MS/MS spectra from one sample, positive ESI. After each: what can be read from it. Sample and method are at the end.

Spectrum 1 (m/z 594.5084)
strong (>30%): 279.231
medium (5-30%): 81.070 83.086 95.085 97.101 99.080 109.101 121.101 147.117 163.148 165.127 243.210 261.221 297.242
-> Likely formula C36H64O5 ([M+NH4]+, ion C36H68NO5+). It comes off at 460 s.
Peak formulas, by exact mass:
  m/z 81.070 C6H9+
  m/z 83.086 C6H11+
  m/z 95.085 C7H11+
  m/z 97.101 C7H13+
  m/z 99.080 C6H11O+
  m/z 109.101 C8H13+
  m/z 121.101 C9H13+
  m/z 147.117 C11H15+
  m/z 163.148 C12H19+
  m/z 165.127 C11H17O+
  m/z 243.210 C18H27+
  m/z 261.221 C18H29O+
  m/z 279.231 C18H31O2+
  m/z 297.242 C18H33O3+

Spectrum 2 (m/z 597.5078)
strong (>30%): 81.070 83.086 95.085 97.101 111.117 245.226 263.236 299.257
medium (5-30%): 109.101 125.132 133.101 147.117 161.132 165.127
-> The ion is C36H69O6+. It comes off at 430 s.
Peak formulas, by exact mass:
  m/z 81.070 C6H9+
  m/z 83.086 C6H11+
  m/z 95.085 C7H11+
  m/z 97.101 C7H13+
  m/z 109.101 C8H13+
  m/z 111.117 C8H15+
  m/z 125.132 C9H17+
  m/z 133.101 C10H13+
  m/z 147.117 C11H15+
  m/z 161.132 C12H17+
  m/z 165.127 C11H17O+
  m/z 245.226 C18H29+
  m/z 263.236 C18H31O+
  m/z 299.257 C18H35O3+

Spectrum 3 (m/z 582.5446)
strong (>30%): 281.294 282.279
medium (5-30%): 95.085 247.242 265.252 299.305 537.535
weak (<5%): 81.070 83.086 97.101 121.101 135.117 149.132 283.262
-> The ion is C36H72NO4+. Class: Fatty Acyls. It comes off at 563 s.
Peak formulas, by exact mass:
  m/z 81.070 C6H9+
  m/z 83.086 C6H11+
  m/z 95.085 C7H11+
  m/z 97.101 C7H13+
  m/z 121.101 C9H13+
  m/z 135.117 C10H15+
  m/z 247.242 C18H31+
  m/z 265.252 C18H33O+
  m/z 282.279 C18H36NO+
  m/z 283.262 C18H35O2+

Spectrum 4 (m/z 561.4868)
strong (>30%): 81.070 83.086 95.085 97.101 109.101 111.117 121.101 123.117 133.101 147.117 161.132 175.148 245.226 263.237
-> The ion is C36H65O4+. It comes off at 497 s.
Peak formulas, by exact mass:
  m/z 81.070 C6H9+
  m/z 83.086 C6H11+
  m/z 95.085 C7H11+
  m/z 97.101 C7H13+
  m/z 109.101 C8H13+
  m/z 111.117 C8H15+
  m/z 121.101 C9H13+
  m/z 123.117 C9H15+
  m/z 133.101 C10H13+
  m/z 147.117 C11H15+
  m/z 161.132 C12H17+
  m/z 175.148 C13H19+
  m/z 245.226 C18H29+
  m/z 263.237 C18H31O+

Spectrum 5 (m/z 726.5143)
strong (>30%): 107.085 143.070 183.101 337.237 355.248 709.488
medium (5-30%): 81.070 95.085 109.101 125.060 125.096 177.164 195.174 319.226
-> The ion is C40H72NO10+. It comes off at 452 s.
Peak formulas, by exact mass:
  m/z 81.070 C6H9+
  m/z 95.085 C7H11+
  m/z 107.085 C8H11+
  m/z 109.101 C8H13+
  m/z 125.060 C7H9O2+
  m/z 125.096 C8H13O+
  m/z 143.070 C7H11O3+
  m/z 177.164 C13H21+
  m/z 183.101 C10H15O3+
  m/z 195.174 C13H23O+
  m/z 319.226 C20H31O3+
  m/z 337.237 C20H33O4+
  m/z 355.248 C20H35O5+
  m/z 709.488 C40H69O10+

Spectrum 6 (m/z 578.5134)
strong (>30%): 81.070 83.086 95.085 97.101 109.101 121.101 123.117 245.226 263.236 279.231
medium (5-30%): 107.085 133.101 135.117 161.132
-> Ion formula probably C36H68NO4+. It comes off at 498 s.
Peak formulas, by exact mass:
  m/z 81.070 C6H9+
  m/z 83.086 C6H11+
  m/z 95.085 C7H11+
  m/z 97.101 C7H13+
  m/z 107.085 C8H11+
  m/z 109.101 C8H13+
  m/z 121.101 C9H13+
  m/z 123.117 C9H15+
  m/z 133.101 C10H13+
  m/z 135.117 C10H15+
  m/z 161.132 C12H17+
  m/z 245.226 C18H29+
  m/z 263.236 C18H31O+
  m/z 279.231 C18H31O2+
Ranked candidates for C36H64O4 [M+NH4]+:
  12-[(9Z,12Z)-octadeca-9,12-dienoyl]oxyoctadec-9-enoic acid, CCCCCC=CCC=CCCCCCCCC(=O)OC(CC=CCCCCCCCC(=O)O)CCCCCC (11%)
  CCCCCC=CCC=CCCCCCCCC(=O)OC(=O)CCCCCCCC=CCC(O)CCCCCC (6%)
  FAHFA 36:3, CCCCCC=CCC=CCCCCCCCC(=O)OC(C=CCCCCCCCC)CCCCCCC(=O)O (3%)
  none of these (80%)

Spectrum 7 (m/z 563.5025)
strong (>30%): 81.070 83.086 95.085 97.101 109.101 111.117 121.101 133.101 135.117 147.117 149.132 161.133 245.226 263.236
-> The ion is C36H67O4+. It comes off at 522 s.
Peak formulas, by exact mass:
  m/z 81.070 C6H9+
  m/z 83.086 C6H11+
  m/z 95.085 C7H11+
  m/z 97.101 C7H13+
  m/z 109.101 C8H13+
  m/z 111.117 C8H15+
  m/z 121.101 C9H13+
  m/z 133.101 C10H13+
  m/z 135.117 C10H15+
  m/z 147.117 C11H15+
  m/z 149.132 C11H17+
  m/z 161.133 C12H17+
  m/z 245.226 C18H29+
  m/z 263.236 C18H31O+

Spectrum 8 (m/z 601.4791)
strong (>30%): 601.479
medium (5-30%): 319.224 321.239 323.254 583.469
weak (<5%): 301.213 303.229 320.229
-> Likely formula C36H66O5 ([M+Na]+, ion C36H66NaO5+). It comes off at 465 s.
Peak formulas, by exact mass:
  m/z 301.213 C18H30NaO2+
  m/z 303.229 C18H32NaO2+
  m/z 319.224 C18H32NaO3+
  m/z 321.239 C18H34NaO3+
  m/z 583.469 C36H64NaO4+
  m/z 601.479 precursor

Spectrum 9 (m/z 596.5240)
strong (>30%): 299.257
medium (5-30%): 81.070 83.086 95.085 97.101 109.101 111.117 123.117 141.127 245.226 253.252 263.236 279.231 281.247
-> Likely formula C36H66O5 ([M+NH4]+, ion C36H70NO5+). It comes off at 469 s.
Peak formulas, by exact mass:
  m/z 81.070 C6H9+
  m/z 83.086 C6H11+
  m/z 95.085 C7H11+
  m/z 97.101 C7H13+
  m/z 109.101 C8H13+
  m/z 111.117 C8H15+
  m/z 123.117 C9H15+
  m/z 141.127 C9H17O+
  m/z 245.226 C18H29+
  m/z 253.252 C17H33O+
  m/z 263.236 C18H31O+
  m/z 279.231 C18H31O2+
  m/z 281.247 C18H33O2+
  m/z 299.257 C18H35O3+

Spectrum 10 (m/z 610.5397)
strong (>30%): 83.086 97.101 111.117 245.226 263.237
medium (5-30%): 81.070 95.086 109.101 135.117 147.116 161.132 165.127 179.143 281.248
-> Formula only (level 4): C37H68O5, [M+NH4]+. It comes off at 458 s.
Peak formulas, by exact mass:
  m/z 81.070 C6H9+
  m/z 83.086 C6H11+
  m/z 95.086 C7H11+
  m/z 97.101 C7H13+
  m/z 109.101 C8H13+
  m/z 111.117 C8H15+
  m/z 135.117 C10H15+
  m/z 147.116 C11H15+
  m/z 161.132 C12H17+
  m/z 165.127 C11H17O+
  m/z 179.143 C12H19O+
  m/z 245.226 C18H29+
  m/z 263.237 C18H31O+
  m/z 281.248 C18H33O2+

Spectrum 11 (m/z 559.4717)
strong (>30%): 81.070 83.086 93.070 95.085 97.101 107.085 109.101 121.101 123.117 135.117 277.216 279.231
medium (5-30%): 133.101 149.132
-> The ion is C36H63O4+. It comes off at 453 s.
Peak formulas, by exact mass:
  m/z 81.070 C6H9+
  m/z 83.086 C6H11+
  m/z 93.070 C7H9+
  m/z 95.085 C7H11+
  m/z 97.101 C7H13+
  m/z 107.085 C8H11+
  m/z 109.101 C8H13+
  m/z 121.101 C9H13+
  m/z 123.117 C9H15+
  m/z 133.101 C10H13+
  m/z 135.117 C10H15+
  m/z 149.132 C11H17+
  m/z 277.216 C18H29O2+
  m/z 279.231 C18H31O2+

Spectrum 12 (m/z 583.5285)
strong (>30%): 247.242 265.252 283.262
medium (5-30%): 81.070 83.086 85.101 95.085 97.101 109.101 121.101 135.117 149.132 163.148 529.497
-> Likely formula C36H70O5 ([M+H]+, ion C36H71O5+). Class: Fatty Acyls. It comes off at 489 s.
Peak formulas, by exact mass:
  m/z 81.070 C6H9+
  m/z 83.086 C6H11+
  m/z 85.101 C6H13+
  m/z 95.085 C7H11+
  m/z 97.101 C7H13+
  m/z 109.101 C8H13+
  m/z 121.101 C9H13+
  m/z 135.117 C10H15+
  m/z 149.132 C11H17+
  m/z 163.148 C12H19+
  m/z 247.242 C18H31+
  m/z 265.252 C18H33O+
  m/z 283.262 C18H35O2+
  m/z 529.497 C36H65O2+
Ranked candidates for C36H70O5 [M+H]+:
  12-(12-hydroxyoctadecanoyloxy)octadecanoic acid, CCCCCCC(O)CCCCCCCCCCC(=O)OC(CCCCCC)CCCCCCCCCCC(=O)O (17%)
  12-(7-hydroxyoctadecanoyloxy)octadecanoic acid, CCCCCCCCCCCC(O)CCCCCC(=O)OC(CCCCCC)CCCCCCCCCCC(=O)O (5%)
  8-hydroxyoctadecanoyl 8-hydroxyoctadecanoate, CCCCCCCCCCC(O)CCCCCCC(=O)OC(=O)CCCCCCC(O)CCCCCCCCCC (3%)
  none of these (75%)

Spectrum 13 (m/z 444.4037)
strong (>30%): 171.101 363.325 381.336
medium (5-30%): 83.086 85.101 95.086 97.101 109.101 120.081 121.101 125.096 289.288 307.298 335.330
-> Likely formula C26H50O4 ([M+NH4]+, ion C26H54NO4+). It comes off at 426 s.
Peak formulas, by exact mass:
  m/z 83.086 C6H11+
  m/z 85.101 C6H13+
  m/z 95.086 C7H11+
  m/z 97.101 C7H13+
  m/z 109.101 C8H13+
  m/z 121.101 C9H13+
  m/z 125.096 C8H13O+
  m/z 171.101 C9H15O3+
  m/z 335.330 C23H43O+
  m/z 363.325 C24H43O2+
  m/z 381.336 C24H45O3+

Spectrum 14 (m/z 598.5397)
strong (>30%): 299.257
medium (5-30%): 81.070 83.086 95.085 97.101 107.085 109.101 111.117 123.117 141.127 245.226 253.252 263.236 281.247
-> Likely formula C36H68O5 ([M+NH4]+, ion C36H72NO5+). It comes off at 484 s.
Peak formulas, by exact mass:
  m/z 81.070 C6H9+
  m/z 83.086 C6H11+
  m/z 95.085 C7H11+
  m/z 97.101 C7H13+
  m/z 107.085 C8H11+
  m/z 109.101 C8H13+
  m/z 111.117 C8H15+
  m/z 123.117 C9H15+
  m/z 141.127 C9H17O+
  m/z 245.226 C18H29+
  m/z 253.252 C17H33O+
  m/z 263.236 C18H31O+
  m/z 281.247 C18H33O2+
  m/z 299.257 C18H35O3+

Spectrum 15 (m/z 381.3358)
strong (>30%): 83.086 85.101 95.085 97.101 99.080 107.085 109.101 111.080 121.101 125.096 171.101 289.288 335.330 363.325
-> The ion is C24H45O3+. It comes off at 425 s.
Peak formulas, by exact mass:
  m/z 83.086 C6H11+
  m/z 85.101 C6H13+
  m/z 95.085 C7H11+
  m/z 97.101 C7H13+
  m/z 99.080 C6H11O+
  m/z 107.085 C8H11+
  m/z 109.101 C8H13+
  m/z 111.080 C7H11O+
  m/z 121.101 C9H13+
  m/z 125.096 C8H13O+
  m/z 171.101 C9H15O3+
  m/z 289.288 C21H37+
  m/z 335.330 C23H43O+
  m/z 363.325 C24H43O2+

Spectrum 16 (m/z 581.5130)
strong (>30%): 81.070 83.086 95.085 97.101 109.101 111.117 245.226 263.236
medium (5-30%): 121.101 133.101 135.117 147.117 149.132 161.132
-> Ion formula probably C36H69O5+. It comes off at 473 s.
Peak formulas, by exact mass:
  m/z 81.070 C6H9+
  m/z 83.086 C6H11+
  m/z 95.085 C7H11+
  m/z 97.101 C7H13+
  m/z 109.101 C8H13+
  m/z 111.117 C8H15+
  m/z 121.101 C9H13+
  m/z 133.101 C10H13+
  m/z 135.117 C10H15+
  m/z 147.117 C11H15+
  m/z 149.132 C11H17+
  m/z 161.132 C12H17+
  m/z 245.226 C18H29+
  m/z 263.236 C18H31O+

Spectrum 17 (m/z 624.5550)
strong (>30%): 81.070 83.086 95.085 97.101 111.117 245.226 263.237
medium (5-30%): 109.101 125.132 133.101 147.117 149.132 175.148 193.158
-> Likely formula C38H70O5 ([M+NH4]+, ion C38H74NO5+). It comes off at 458 s.
Peak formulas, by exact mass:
  m/z 81.070 C6H9+
  m/z 83.086 C6H11+
  m/z 95.085 C7H11+
  m/z 97.101 C7H13+
  m/z 109.101 C8H13+
  m/z 111.117 C8H15+
  m/z 125.132 C9H17+
  m/z 133.101 C10H13+
  m/z 147.117 C11H15+
  m/z 149.132 C11H17+
  m/z 175.148 C13H19+
  m/z 193.158 C13H21O+
  m/z 245.226 C18H29+
  m/z 263.237 C18H31O+
Ranked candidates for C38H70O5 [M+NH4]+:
  CCCCCCC(O)CC=CCCCCCCCC(=O)OC(CC=CCCCCCCCC(=O)OCC)CCCCCC (in silico) (6%)
  12-(14-hydroxyicos-11-enoyloxy)octadec-9-enoic acid, CCCCCCC(O)CC=CCCCCCCCCCC(=O)OC(CC=CCCCCCCCC(=O)O)CCCCCC (6%)
  none of these (88%)

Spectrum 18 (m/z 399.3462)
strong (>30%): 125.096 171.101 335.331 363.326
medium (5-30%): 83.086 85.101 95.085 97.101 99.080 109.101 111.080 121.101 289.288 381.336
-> Likely formula C24H46O4 ([M+H]+, ion C24H47O4+). It comes off at 426 s.
Peak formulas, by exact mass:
  m/z 83.086 C6H11+
  m/z 85.101 C6H13+
  m/z 95.085 C7H11+
  m/z 97.101 C7H13+
  m/z 99.080 C6H11O+
  m/z 109.101 C8H13+
  m/z 111.080 C7H11O+
  m/z 121.101 C9H13+
  m/z 125.096 C8H13O+
  m/z 171.101 C9H15O3+
  m/z 289.288 C21H37+
  m/z 335.331 C23H43O+
  m/z 363.326 C24H43O2+
  m/z 381.336 C24H45O3+

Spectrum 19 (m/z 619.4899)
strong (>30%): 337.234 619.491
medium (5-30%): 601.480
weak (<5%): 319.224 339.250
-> The ion is C36H68NaO6+. It comes off at 448 s.
Peak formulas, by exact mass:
  m/z 319.224 C18H32NaO3+
  m/z 337.234 C18H34NaO4+
  m/z 601.480 C36H66NaO5+
  m/z 619.491 precursor

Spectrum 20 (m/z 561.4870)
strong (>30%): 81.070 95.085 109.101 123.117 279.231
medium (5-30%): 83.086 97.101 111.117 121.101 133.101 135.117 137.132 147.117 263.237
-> The ion is C36H65O4+. It comes off at 463 s.
Peak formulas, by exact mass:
  m/z 81.070 C6H9+
  m/z 83.086 C6H11+
  m/z 95.085 C7H11+
  m/z 97.101 C7H13+
  m/z 109.101 C8H13+
  m/z 111.117 C8H15+
  m/z 121.101 C9H13+
  m/z 123.117 C9H15+
  m/z 133.101 C10H13+
  m/z 135.117 C10H15+
  m/z 137.132 C10H17+
  m/z 147.117 C11H15+
  m/z 263.237 C18H31O+
  m/z 279.231 C18H31O2+

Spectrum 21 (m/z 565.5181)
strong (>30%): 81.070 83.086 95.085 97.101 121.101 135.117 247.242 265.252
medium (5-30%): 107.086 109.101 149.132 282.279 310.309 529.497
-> The ion is C36H69O4+. Class: Fatty Acyls. It comes off at 562 s.
Peak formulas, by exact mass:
  m/z 81.070 C6H9+
  m/z 83.086 C6H11+
  m/z 95.085 C7H11+
  m/z 97.101 C7H13+
  m/z 107.086 C8H11+
  m/z 109.101 C8H13+
  m/z 121.101 C9H13+
  m/z 135.117 C10H15+
  m/z 149.132 C11H17+
  m/z 247.242 C18H31+
  m/z 265.252 C18H33O+
  m/z 529.497 C36H65O2+

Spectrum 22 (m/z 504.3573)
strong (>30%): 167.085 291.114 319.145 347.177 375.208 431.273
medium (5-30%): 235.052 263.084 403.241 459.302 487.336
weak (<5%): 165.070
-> Unknown. It comes off at 447 s.

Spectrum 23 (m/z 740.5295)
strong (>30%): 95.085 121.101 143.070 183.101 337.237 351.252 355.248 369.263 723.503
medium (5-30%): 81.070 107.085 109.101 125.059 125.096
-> Likely formula C41H70O10 ([M+NH4]+, ion C41H74NO10+). It comes off at 466 s.
Peak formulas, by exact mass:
  m/z 81.070 C6H9+
  m/z 95.085 C7H11+
  m/z 107.085 C8H11+
  m/z 109.101 C8H13+
  m/z 121.101 C9H13+
  m/z 125.059 C7H9O2+
  m/z 125.096 C8H13O+
  m/z 143.070 C7H11O3+
  m/z 183.101 C10H15O3+
  m/z 337.237 C20H33O4+
  m/z 351.252 C21H35O4+
  m/z 355.248 C20H35O5+
  m/z 369.263 C21H37O5+
  m/z 723.503 C41H71O10+

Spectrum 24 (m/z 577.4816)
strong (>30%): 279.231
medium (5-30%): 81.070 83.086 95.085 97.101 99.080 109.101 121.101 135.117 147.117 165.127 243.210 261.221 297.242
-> Ion formula probably C36H65O5+. It comes off at 433 s.
Peak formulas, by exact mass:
  m/z 81.070 C6H9+
  m/z 83.086 C6H11+
  m/z 95.085 C7H11+
  m/z 97.101 C7H13+
  m/z 99.080 C6H11O+
  m/z 109.101 C8H13+
  m/z 121.101 C9H13+
  m/z 135.117 C10H15+
  m/z 147.117 C11H15+
  m/z 165.127 C11H17O+
  m/z 243.210 C18H27+
  m/z 261.221 C18H29O+
  m/z 279.231 C18H31O2+
  m/z 297.242 C18H33O3+

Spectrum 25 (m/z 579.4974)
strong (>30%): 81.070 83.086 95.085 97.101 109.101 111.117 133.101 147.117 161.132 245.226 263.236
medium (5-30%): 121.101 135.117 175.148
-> Ion formula probably C36H67O5+. It comes off at 459 s.
Peak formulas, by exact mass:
  m/z 81.070 C6H9+
  m/z 83.086 C6H11+
  m/z 95.085 C7H11+
  m/z 97.101 C7H13+
  m/z 109.101 C8H13+
  m/z 111.117 C8H15+
  m/z 121.101 C9H13+
  m/z 133.101 C10H13+
  m/z 135.117 C10H15+
  m/z 147.117 C11H15+
  m/z 161.132 C12H17+
  m/z 175.148 C13H19+
  m/z 245.226 C18H29+
  m/z 263.236 C18H31O+

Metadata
Organism or sample type: Homo sapiens
Acquired on: Q Exactive
Study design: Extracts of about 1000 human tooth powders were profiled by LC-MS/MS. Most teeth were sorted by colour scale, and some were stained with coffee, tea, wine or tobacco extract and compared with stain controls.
Material: tooth powder
Method: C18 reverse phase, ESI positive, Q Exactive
Extract: methanol-water (1:1)
Clinical group: no disease reported
Study: phase2 1000 teeth
Accession: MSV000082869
